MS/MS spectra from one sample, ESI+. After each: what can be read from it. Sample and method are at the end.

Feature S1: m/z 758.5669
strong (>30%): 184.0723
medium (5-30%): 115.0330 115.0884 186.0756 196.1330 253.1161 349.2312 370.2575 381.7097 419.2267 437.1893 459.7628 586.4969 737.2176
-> PC 34:2, C42H80NO8P, [M+H]+; phosphatidylcholine by its class-specific fragments. RT 5.0 min.

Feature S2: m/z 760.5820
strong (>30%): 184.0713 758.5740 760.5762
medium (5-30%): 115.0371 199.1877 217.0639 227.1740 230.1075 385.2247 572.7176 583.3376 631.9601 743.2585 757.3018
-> phosphatidylcholine; PC 34:1; C42H82NO8P; [M+H]+. RT 5.1 min.

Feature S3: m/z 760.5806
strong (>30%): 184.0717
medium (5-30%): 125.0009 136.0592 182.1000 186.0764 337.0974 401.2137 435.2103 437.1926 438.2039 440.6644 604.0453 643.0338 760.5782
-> Lipid: PC 34:1 (C42H82NO8P, [M+H]+). RT 6.0 min.

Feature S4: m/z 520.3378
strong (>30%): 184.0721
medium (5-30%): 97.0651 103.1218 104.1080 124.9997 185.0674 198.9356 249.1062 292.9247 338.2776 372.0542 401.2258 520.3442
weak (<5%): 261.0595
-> LPC 18:2, C26H50NO7P, [M+H]+; lysophosphatidylcholine by its class-specific fragments. RT 6.1 min.

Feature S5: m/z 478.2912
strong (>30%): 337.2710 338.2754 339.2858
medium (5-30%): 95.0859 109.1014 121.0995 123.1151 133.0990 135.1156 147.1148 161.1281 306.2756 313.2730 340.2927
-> Main product ions: 339.2858 C21H39O3+, 337.2710 C21H37O3+, 95.0859 C7H11+. LPE 18:2, C23H44NO7P, [M+H]+; lysophosphatidylethanolamine by its class-specific fragments. RT 6.4 min.

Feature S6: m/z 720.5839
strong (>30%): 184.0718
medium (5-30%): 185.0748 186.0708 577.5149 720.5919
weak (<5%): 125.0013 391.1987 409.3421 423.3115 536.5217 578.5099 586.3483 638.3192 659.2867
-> ether phosphatidylcholine; PC O-32:0; C40H82NO7P; [M+H]+. Sum composition; the individual chains are not resolved. RT 7.7 min.

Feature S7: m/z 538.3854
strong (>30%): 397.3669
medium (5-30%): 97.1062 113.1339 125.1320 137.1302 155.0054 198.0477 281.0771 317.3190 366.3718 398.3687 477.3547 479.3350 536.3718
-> Fragments are those of a lysophosphatidylethanolamine. Mass fits LPE 22:0, C27H56NO7P, as [M+H]+. RT 8.4 min.

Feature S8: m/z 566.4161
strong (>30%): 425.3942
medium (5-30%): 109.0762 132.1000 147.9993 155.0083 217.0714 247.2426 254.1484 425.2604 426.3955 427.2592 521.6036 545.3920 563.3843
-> lysophosphatidylethanolamine; LPE 24:0; C29H60NO7P; [M+H]+. RT 9.4 min.

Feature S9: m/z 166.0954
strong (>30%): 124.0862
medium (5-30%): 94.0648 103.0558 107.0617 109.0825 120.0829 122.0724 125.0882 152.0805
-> Likely formula C8H11N3O ([M+H]+, ion C8H12N3O+). RT 9.5 min.
Chance of each structure for C8H11N3O [M+H]+: 0.18 N-(4,6-dimethylpyrimidin-2-yl)acetamide, CC(=O)Nc1nc(C)cc(C)n1; 0.82 not listed

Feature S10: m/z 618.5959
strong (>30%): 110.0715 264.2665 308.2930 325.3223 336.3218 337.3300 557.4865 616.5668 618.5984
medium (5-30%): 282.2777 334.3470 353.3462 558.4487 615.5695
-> Unassigned. RT 10.7 min.

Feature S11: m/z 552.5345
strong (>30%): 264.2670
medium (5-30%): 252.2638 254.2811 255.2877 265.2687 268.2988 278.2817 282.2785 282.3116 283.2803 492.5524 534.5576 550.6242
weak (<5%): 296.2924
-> Fragments are those of a ceramide. Mass fits Cer 18:1;O2/17:0, C35H69NO3, as [M+H]+. RT 11.9 min.

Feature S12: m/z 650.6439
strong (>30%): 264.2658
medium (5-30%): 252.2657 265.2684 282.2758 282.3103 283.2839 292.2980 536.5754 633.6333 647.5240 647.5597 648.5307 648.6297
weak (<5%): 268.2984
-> [M+H]+ of Cer 18:1;O2/24:0, C42H83NO3 (rule-based lipid annotation). RT 12.2 min.

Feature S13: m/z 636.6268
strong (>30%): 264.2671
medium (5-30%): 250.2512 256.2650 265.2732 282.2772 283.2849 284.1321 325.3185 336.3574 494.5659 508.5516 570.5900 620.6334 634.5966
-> ceramide; Cer 18:1;O2/23:0; C41H81NO3; [M+H]+. RT 12.7 min.

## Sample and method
Species named by the depositors: Homo sapiens
Acquired on: maXis
Study design: Sputum from cystic fibrosis patients was cultured at different pH values (5 to 8.5) to see how pH changes the sputum metabolome. Each patient sample is compared across the pH series, with uncultured sputum and a control series (Con) also included.
Sample metadata: dose: pH 8.5
Data set: WinCF pH Experiment Dec 2015
Tags: Cystic Fibrosis
